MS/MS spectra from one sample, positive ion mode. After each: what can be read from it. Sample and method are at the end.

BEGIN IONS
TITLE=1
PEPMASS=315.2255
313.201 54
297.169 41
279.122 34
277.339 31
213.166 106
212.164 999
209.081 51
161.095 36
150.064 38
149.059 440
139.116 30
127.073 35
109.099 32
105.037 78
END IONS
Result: Unassigned. Eluted at 2.4 min.

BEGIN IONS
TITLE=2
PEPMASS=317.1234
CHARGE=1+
299.112 200 C14H19O7+ loss of H2O
281.102 660 C14H17O6+ loss of 2 H2O
263.092 206 C14H15O5+ loss of 3 H2O
251.091 169 C13H15O5+ loss of CH6O3
227.092 458 C11H15O5+ loss of C3H6O3
209.081 999 C11H13O4+ loss of C3H8O4
197.081 567 C10H13O4+ loss of C4H8O4
195.062 155
194.058 400 C10H10O4+•
185.081 165 C9H13O4+ loss of C5H8O4
182.056 208 C9H10O4+•
178.063 152 C10H10O3+•
167.069 137 C9H11O3+ loss of C5H10O5
149.059 124 C9H9O2+ loss of C5H12O6
END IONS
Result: Ion C14H21O8+, likely [M+H]+ of C14H20O8; structure open. Eluted at 2.3 min.

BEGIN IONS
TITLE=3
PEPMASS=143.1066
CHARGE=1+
143.107 839 precursor
126.093 25
125.097 999 C8H13O+ loss of H2O
107.085 86 C8H11+ loss of 2 H2O
101.095 45 C6H13O+ loss of C2H2O
98.102 59
97.101 235 C7H13+ loss of CH2O2
83.084 21
81.071 34
END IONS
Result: Ion formula C8H15O2+; adduct and structure open. Eluted at 3.4 min.

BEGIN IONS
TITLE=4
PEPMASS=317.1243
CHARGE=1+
282.106 149
281.102 294 C14H17O6+ loss of 2 H2O
263.091 399 C14H15O5+ loss of 3 H2O
251.089 221
227.090 261 C11H15O5+ loss of C3H6O3
221.083 157
209.082 471 C11H13O4+ loss of C3H8O4
197.080 826 C10H13O4+ loss of C4H8O4
194.056 472 C10H10O4+•
182.056 368 C9H10O4+•
178.062 304 C10H10O3+•
177.054 146
149.059 999 C9H9O2+ loss of C5H12O6
102.092 557
END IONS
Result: Ion formula C14H21O8+; adduct and structure open. Possibly formed in the source. Eluted at 2.2 min.

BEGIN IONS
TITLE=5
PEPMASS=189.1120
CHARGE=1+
189.112 999 precursor
172.107 8
171.102 170 C9H15O3+ loss of H2O
153.095 12
143.106 10 C8H15O2+ loss of CH2O2
135.079 12
133.101 5
126.099 20
125.097 126 C8H13O+ loss of CH2O2 + H2O
107.087 20 C8H11+ loss of CH6O4
99.079 9
97.101 50 C7H13+ loss of C2H4O4
83.085 13 C6H11+ loss of C3H6O4
END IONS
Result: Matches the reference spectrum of Azelaic acid. Formula C9H16O4, ion [M+H]+, structure O=C(O)CCCCCCCC(=O)O. In shorthand, FA 9:1;O2. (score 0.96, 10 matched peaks). Eluted at 3.2 min.

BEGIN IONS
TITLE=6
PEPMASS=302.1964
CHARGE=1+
269.174 44
268.162 148
267.159 999 C15H23O4+ loss of H2O + NH3
251.165 33
249.150 176 C15H21O3+ loss of 2 H2O + NH3
231.137 43 C15H19O2+ loss of H9NO3
213.127 35
210.120 89
209.116 300 C12H17O3+ loss of C3H11NO2
207.137 53 C13H19O2+ loss of C2H9NO3
167.105 38
149.097 32
141.091 31
99.044 41 C5H7O2+
END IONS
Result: Ion C15H28NO5+, likely [M+NH4]+ of C15H24O5; structure open. Eluted at 3.3 min.

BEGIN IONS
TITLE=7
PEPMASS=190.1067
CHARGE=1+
190.105 480
172.097 50 C8H14NO3+ loss of H2O
171.099 83
155.108 202
145.884 44
145.106 122
144.102 999 C7H14NO2+ loss of CH2O2
137.969 102
123.045 66 C7H7O2+ loss of CH9NO2
118.086 129 C5H12NO2+ loss of C3H4O2
101.063 132
99.042 51
85.063 82
END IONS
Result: Ion formula C8H16NO4+; adduct and structure open. Likely class: Carboxylic acids and derivatives. Eluted at 1.9 min.

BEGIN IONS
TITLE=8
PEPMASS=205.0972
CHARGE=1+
205.096 188 precursor
189.074 111
188.071 999 C11H10NO2+ loss of NH3
170.060 31
159.092 29
146.060 219 C9H8NO+ loss of C2H5NO
144.079 83
132.082 25
118.065 41 C8H8N+ loss of C3H5NO2
END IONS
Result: Ion formula C11H13N2O2+; adduct and structure open. Eluted at 1.4 min.

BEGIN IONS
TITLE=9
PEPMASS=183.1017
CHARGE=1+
183.102 999 precursor
167.106 33
166.095 65
165.091 303 C10H13O2+ loss of H2O
159.974 57
155.109 68
137.096 79 C9H13O+ loss of CH2O2
125.059 195 C7H9O2+ loss of C3H6O
124.086 37
123.083 93
119.086 53 C9H11+ loss of CH2O2 + H2O
99.045 74 C5H7O2+ loss of C5H8O
97.064 64 C6H9O+ loss of C4H6O2
93.070 51 C7H9+ loss of C3H6O3
END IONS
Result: Ion formula C10H15O3+; adduct and structure open. Eluted at 2.0 min.

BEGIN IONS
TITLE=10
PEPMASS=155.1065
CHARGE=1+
155.107 999 precursor
138.100 31
137.096 212 C9H13O+ loss of H2O
127.113 27
119.085 131 C9H11+ loss of 2 H2O
113.059 19 C6H9O2+ loss of C3H6
110.106 27
109.102 223 C8H13+ loss of CH2O2
101.060 41 C5H9O2+ loss of C4H6
99.082 46
96.088 32
95.086 404 C7H11+ loss of C2H4O2
93.071 91 C7H9+ loss of C2H6O2
85.029 14
END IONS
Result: Ion formula C9H15O2+; adduct and structure open. Eluted at 3.6 min.

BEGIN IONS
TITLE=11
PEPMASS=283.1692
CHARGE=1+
283.169 520 precursor
265.142 34
265.096 26
226.102 27
211.072 47
198.066 28
190.129 40
189.128 342 C13H17O+ loss of C6H6O
175.111 30
147.080 85 C10H11O+ loss of C9H12O
133.064 86 C9H9O+ loss of C10H14O
108.055 46
107.083 25
107.049 999 C7H7O+ loss of C12H16O
END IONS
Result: Ion formula C19H23O2+; adduct and structure open. Eluted at 3.8 min.
Chance of each structure for C19H24O3 [M+H-H2O]+: 0.10 Centrolobol, Oc1ccc(CCCCC(O)CCc2ccc(O)cc2)cc1; 0.90 something else

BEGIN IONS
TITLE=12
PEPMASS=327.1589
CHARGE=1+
327.157 899 precursor
325.199 278
309.225 171
301.134 97
296.138 126
295.131 504 C19H19O3+ loss of CH4O
263.102 78
189.088 89
163.075 784 C10H11O2+ loss of C10H12O2
149.061 148 C9H9O2+ loss of C11H14O2
145.062 101
138.062 89
137.060 999 C8H9O2+ loss of C12H14O2
133.065 335 C9H9O+ loss of C11H14O3
END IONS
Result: Ion formula C20H23O4+; adduct and structure open. Eluted at 3.1 min.

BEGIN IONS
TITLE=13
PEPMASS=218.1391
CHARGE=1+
218.143 179
203.126 74
201.112 172 C10H17O4+ loss of NH3
199.101 129
197.071 71
189.105 107
184.102 129
183.141 121
183.101 999 C10H15O3+ loss of H2O + NH3
165.089 208
139.113 111
125.097 110
111.069 90
111.046 91
END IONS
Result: Ion formula C10H20NO4+; adduct and structure open. Eluted at 1.4 min.

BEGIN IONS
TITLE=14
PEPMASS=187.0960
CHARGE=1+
187.097 999 precursor
171.100 165
169.113 64
169.085 551 C9H13O3+ loss of H2O
153.091 149
151.076 310 C9H11O2+ loss of 2 H2O
141.092 254
135.080 77
125.094 98
124.084 210
123.080 619 C8H11O+ loss of CH2O2 + H2O
111.080 54 C7H11O+ loss of C2H4O3
81.068 69
79.054 56 C6H7+ loss of C3H8O4
END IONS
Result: Ion C9H15O4+, likely [M+H]+ of C9H14O4; structure open. Eluted at 2.4 min.

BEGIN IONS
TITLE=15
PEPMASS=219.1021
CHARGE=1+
219.102 999 precursor
201.091 222 C13H13O2+ loss of H2O
189.091 156 C12H13O2+ loss of CH2O
187.069 39
183.100 25
175.072 56
174.068 92 C11H10O2+•
169.065 43 C12H9O+ loss of CH6O2
159.086 36
158.072 43 C11H10O+•
157.065 65 C11H9O+ loss of C2H6O2
155.105 31
141.071 31 C11H9+ loss of C2H6O3
131.086 38 C10H11+ loss of C3H4O3
END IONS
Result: Ion formula C13H15O3+; adduct and structure open. Eluted at 2.9 min.
Chance of each structure: 0.31 COc1cc(C2OCC3COCC32)ccc1O as [M+H-H2O]+; 0.04 CC(=O)c1ccc2c(c1)C(O)C(C(C)(C)O)O2 as [M+H-H2O]+; 0.04 COc1cc2c(cc1O)C=C1COCC1C2 as [M+H]+ (in silico); 0.61 something else

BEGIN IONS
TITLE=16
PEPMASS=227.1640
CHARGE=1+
227.164 976 precursor
210.157 205
209.153 999 C13H21O2+ loss of H2O
191.144 333 C13H19O+ loss of 2 H2O
173.134 117
169.122 165 C10H17O2+ loss of C3H6O
151.112 415 C10H15O+ loss of C3H8O2
149.133 142 C11H17+ loss of C2H6O3
127.112 879 C8H15O+ loss of C5H8O2
127.075 170 C7H11O2+ loss of C6H12O
123.080 293 C8H11O+ loss of C5H12O2
109.102 424 C8H13+ loss of C5H10O3
99.080 141 C6H11O+ loss of C7H12O2
99.044 95 C5H7O2+ loss of C8H16O
END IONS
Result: Ion formula C13H23O3+; adduct and structure open. Eluted at 3.0 min.

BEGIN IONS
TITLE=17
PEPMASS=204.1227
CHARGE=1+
204.124 140 precursor
188.100 154
187.235 38
187.096 999 C9H15O4+ loss of NH3
169.086 190 C9H13O3+ loss of H2O + NH3
163.069 44
159.102 151 C8H15O3+ loss of CH3NO
151.074 180 C9H11O2+ loss of 2 H2O + NH3
149.058 45
141.091 262 C8H13O2+ loss of CH5NO2
124.089 52
123.080 330 C8H11O+ loss of CH7NO3
105.072 40
95.086 34
END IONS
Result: Ion formula C9H18NO4+; adduct and structure open. Eluted at 2.5 min.

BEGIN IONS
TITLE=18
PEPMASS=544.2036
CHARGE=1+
344.102 48
343.100 284 C15H19O9+
337.203 49
337.105 235
335.188 52
333.162 47
325.088 96
233.078 49
199.060 312 C9H11O5+
185.081 361 C9H13O4+
182.056 164
181.051 999 C12H7NO+•
167.076 40
153.054 70 C8H9O3+
END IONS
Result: Ion formula C24H34NO13+; adduct and structure open. Eluted at 3.4 min.

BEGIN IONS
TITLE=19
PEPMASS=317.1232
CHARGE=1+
281.102 744 C14H17O6+ loss of 2 H2O
263.091 233 C14H15O5+ loss of 3 H2O
251.092 257 C13H15O5+ loss of CH6O3
227.092 638 C11H15O5+ loss of C3H6O3
210.087 175
209.081 999 C11H13O4+ loss of C3H8O4
197.079 764
194.059 283 C10H10O4+•
185.082 341 C9H13O4+ loss of C5H8O4
182.057 285 C9H10O4+•
181.087 230
178.061 359 C10H10O3+•
167.070 225 C9H11O3+ loss of C5H10O5
149.061 482
END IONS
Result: Ion formula C14H21O8+; adduct and structure open. Possibly formed in the source. Eluted at 2.3 min.

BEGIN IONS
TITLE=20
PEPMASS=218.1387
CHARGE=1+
218.140 57 precursor
201.113 170 C10H17O4+ loss of NH3
200.102 46
184.108 90
183.139 69
183.102 999 C10H15O3+ loss of H2O + NH3
167.110 39
165.090 126 C10H13O2+ loss of 2 H2O + NH3
164.075 38
157.085 44 C8H13O3+ loss of C2H7NO
155.107 64 C9H15O2+ loss of CH5NO2
141.088 41
127.074 48
125.060 45 C7H9O2+ loss of C3H11NO2
END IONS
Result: Ion formula C10H20NO4+; adduct and structure open. Eluted at 1.9 min.

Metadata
Source given for the study: Homo sapiens
Mass spectrometer: maXis
Preparation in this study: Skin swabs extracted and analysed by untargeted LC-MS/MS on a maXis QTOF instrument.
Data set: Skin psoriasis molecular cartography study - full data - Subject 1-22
